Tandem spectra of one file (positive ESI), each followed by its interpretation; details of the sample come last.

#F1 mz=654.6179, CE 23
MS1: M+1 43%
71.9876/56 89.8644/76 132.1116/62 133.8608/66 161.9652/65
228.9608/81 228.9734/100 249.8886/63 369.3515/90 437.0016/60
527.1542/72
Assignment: cholesteryl ester; CE 17:1; C44H76O2; [M+NH4]+. Retention time: 12.1 min.

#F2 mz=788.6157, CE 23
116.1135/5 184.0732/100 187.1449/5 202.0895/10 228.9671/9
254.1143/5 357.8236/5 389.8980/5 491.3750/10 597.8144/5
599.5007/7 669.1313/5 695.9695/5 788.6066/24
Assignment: Assigned ions: 254.1143 C9H21NO5P+, 184.0732 C5H15NO4P+. C44H87NO8P+; most likely C44H86NO8P as [M+H]+. No structure assigned. (p = 0.99). Retention time: 12.1 min.

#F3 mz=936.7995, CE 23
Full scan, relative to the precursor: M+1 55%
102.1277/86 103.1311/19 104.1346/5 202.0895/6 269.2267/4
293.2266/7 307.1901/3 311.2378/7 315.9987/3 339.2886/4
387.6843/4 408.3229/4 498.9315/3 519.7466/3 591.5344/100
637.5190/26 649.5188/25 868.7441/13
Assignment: Composition C60H106NO6+; not identified further. (p = 0.98). Retention time: 12.1 min.

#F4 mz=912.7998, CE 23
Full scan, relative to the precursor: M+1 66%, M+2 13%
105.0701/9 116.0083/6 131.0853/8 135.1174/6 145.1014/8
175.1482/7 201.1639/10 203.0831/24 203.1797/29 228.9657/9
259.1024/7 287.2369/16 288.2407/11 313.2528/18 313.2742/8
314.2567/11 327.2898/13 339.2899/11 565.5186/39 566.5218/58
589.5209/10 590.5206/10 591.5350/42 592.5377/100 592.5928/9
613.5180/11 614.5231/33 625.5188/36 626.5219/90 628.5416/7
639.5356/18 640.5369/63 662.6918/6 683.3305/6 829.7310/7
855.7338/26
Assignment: Fragment formulas: 625.5188 C41H69O4+, 591.5350 C38H71O4+, 565.5186 C36H69O4+, 203.1797 C15H23+. [M+NH4]+ of TG 55:5, C58H102O6 (rule-based lipid annotation). Only the total of carbons and double bonds is known. Retention time: 12.2 min.

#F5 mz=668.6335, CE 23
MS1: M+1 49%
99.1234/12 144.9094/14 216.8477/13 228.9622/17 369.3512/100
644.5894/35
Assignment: Level 3: CE 18:1 | C45H78O2 | [M+NH4]+. Retention time: 12.3 min.

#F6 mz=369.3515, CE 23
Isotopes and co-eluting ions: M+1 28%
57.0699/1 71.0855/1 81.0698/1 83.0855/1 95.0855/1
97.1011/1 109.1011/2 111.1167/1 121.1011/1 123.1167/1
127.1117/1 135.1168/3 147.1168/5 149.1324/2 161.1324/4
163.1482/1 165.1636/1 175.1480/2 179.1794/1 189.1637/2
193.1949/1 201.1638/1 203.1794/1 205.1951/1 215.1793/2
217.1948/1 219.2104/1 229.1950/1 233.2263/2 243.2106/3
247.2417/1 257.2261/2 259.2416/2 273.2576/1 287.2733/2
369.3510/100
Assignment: Composition C27H45+; not identified further. Class: Steroids and steroid derivatives. Possibly formed in the source. (p = 1.00). Retention time: 12.3 min.

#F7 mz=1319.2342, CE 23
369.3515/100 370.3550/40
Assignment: [2M+NH4]+ of CE 18:1, C45H78O2. This ion alone may not settle the call. (p = 0.93). Retention time: 12.3 min.

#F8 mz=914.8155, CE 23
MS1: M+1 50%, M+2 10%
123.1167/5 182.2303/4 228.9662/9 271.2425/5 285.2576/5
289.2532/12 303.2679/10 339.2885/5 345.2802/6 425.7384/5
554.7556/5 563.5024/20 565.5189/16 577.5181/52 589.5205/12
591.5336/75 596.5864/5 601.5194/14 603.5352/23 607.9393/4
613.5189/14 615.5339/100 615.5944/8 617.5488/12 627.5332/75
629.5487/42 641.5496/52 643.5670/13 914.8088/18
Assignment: Lipid: TG 55:4 (C58H104O6, [M+NH4]+). Sum composition; the individual chains are not resolved. Retention time: 12.4 min.

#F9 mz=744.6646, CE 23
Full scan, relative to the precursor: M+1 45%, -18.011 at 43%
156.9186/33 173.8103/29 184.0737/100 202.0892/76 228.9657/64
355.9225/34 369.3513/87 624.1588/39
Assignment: [M+NH4]+ of CE 24:5, C51H82O2 (rule-based lipid annotation). Retention time: 12.4 min.

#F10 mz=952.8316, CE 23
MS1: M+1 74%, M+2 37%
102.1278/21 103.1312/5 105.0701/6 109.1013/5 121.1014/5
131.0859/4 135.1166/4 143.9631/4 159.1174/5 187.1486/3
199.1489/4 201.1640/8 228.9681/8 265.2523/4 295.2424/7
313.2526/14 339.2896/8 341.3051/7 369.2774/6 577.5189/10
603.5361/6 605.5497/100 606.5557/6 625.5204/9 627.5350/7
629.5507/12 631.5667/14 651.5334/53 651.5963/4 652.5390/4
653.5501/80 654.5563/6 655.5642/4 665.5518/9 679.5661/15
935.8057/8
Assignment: Peaks explained: 679.5661 C45H75O4+, 653.5501 C43H73O4+, 651.5334 C43H71O4+, 605.5497 C39H73O4+. Composition C61H110NO6+; not identified further. (p = 1.00). Retention time: 12.5 min.

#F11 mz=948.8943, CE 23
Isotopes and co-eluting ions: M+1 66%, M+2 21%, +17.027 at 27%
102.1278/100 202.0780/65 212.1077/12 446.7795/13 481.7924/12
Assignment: Composition C60H118NO6+; not identified further. (p = 0.95). Retention time: 12.6 min.

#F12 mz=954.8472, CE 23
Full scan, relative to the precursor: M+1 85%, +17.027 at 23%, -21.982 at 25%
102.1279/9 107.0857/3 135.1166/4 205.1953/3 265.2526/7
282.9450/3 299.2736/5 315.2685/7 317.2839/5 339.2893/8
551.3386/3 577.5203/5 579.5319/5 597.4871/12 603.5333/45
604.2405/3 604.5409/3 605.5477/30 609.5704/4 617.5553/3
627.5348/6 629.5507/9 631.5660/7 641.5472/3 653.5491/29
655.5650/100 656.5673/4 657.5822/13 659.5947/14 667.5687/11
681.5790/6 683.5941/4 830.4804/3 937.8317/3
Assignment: triacylglycerol; TG 58:5; C61H108O6; [M+NH4]+. Retention time: 12.7 min.

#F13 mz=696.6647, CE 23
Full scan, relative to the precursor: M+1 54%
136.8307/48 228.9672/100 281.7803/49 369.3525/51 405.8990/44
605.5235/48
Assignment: cholesteryl ester; CE 20:1; C47H82O2; [M+NH4]+. Retention time: 12.8 min.

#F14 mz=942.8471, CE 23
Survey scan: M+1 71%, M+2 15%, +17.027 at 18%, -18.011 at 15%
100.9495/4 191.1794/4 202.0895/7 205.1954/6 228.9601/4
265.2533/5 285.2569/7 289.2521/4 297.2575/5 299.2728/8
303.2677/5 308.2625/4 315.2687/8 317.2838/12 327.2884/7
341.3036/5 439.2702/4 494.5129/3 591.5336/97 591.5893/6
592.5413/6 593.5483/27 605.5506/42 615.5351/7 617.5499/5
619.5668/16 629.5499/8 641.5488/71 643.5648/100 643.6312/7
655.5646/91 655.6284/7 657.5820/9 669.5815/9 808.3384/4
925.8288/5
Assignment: Lipid: TG 57:4 (C60H108O6, [M+NH4]+). Retention time: 12.8 min.

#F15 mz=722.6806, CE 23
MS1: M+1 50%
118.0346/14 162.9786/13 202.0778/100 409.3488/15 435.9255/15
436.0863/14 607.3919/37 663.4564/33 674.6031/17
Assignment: No annotation. Retention time: 12.9 min.

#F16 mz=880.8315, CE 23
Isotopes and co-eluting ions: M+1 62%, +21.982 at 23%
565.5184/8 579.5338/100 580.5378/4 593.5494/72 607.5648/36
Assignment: Lipid: TG 52:0 (C55H106O6, [M+NH4]+). Retention time: 12.9 min.

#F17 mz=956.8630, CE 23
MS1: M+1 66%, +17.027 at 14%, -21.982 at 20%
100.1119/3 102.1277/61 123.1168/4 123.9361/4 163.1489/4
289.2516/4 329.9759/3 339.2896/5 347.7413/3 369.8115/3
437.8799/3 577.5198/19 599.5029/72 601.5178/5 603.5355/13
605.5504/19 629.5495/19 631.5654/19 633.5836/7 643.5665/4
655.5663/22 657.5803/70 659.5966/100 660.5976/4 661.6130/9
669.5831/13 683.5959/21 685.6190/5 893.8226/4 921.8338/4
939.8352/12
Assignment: Composition C61H114NO6+; not identified further. Class: Glycerolipids. (p = 0.99). Retention time: 12.9 min.

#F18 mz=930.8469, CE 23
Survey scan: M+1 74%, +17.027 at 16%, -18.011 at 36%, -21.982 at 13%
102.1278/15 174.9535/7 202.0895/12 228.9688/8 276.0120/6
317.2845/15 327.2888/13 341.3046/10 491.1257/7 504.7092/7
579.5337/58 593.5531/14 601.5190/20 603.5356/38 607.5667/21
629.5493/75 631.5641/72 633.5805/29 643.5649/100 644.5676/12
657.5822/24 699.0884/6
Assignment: Composition C59H112NO6+; not identified further. Class: Glycerolipids. (p = 0.99). Retention time: 13.0 min.

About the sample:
Sample origin: Homo sapiens
Instrument: Thermo Orbitrap Exploris 240
Treatment: HCMV infection (TB40/E-GFP)
Strain: HFF-hTERT fibroblasts
Time: 48 hours post infection
Material: cultured fibroblast cells
Data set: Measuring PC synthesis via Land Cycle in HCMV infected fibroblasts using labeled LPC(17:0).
